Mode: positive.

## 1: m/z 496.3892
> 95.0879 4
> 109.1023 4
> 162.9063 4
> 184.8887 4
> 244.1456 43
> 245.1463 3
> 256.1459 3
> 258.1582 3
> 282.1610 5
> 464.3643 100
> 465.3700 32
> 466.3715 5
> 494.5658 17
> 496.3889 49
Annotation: Not annotated. Observed at 9.8 min.

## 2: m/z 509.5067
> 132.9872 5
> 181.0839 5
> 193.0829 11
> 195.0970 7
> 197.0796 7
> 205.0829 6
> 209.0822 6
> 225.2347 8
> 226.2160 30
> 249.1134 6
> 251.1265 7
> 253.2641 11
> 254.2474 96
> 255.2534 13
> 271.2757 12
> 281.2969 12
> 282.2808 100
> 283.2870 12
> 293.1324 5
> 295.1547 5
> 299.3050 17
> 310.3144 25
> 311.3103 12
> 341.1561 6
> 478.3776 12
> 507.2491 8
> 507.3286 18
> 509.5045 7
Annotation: Likely formula C32H64N2O2 ([M+H]+, ion C32H65N2O2+). Class: Fatty Acyls. Confidence 0.92. Observed at 11.3 min.
Ranked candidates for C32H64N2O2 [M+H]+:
  N-[2-(tetradecanoylamino)ethyl]hexadecanamide, CCCCCCCCCCCCCCCC(=O)NCCNC(=O)CCCCCCCCCCCCC (50%)
  not listed (50%)
Peak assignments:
  253.2641: C16H33N2+
  254.2474: C16H32NO+
  271.2757: C16H35N2O+
  282.2808: C18H36NO+
  509.5045: precursor

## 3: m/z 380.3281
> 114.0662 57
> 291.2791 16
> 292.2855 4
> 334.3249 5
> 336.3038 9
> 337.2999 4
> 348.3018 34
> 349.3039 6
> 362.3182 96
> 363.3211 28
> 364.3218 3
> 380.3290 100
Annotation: Likely formula C22H41N3O2 ([M+H]+, ion C22H42N3O2+). Confidence 0.90. Observed at 7.6 min.
Peak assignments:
  114.0662: C4H8N3O+
  291.2791: C19H35N2+ (C3H7NO2 lost)
  348.3018: C21H38N3O+ (CH4O lost)
  362.3182: C22H40N3O+ (H2O lost)
  380.3290: precursor

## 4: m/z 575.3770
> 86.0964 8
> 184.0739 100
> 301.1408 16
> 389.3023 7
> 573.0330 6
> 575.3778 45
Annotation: Unassigned. Observed at 7.6 min.

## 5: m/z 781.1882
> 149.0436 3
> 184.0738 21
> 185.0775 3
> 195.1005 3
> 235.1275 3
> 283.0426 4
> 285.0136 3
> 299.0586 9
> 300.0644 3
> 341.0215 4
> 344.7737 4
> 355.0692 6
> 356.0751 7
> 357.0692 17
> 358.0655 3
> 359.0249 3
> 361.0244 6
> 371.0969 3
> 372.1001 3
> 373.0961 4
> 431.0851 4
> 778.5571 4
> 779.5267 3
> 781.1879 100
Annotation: Unknown. Observed at 10.6 min.

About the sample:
Source given for the study: food metagenome
Mass spectrometer: maXis
Study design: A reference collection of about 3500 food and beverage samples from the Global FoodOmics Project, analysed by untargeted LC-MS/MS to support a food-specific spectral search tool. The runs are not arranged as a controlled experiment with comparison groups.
Sample metadata: method: C18 RP-UHPLC, Bruker maXis Impact Q-TOF, positive mode LC-MS/MS; extract: ethanol; material: food and beverage
Dataset: Global Foodomics dataset 3500
Tags: food
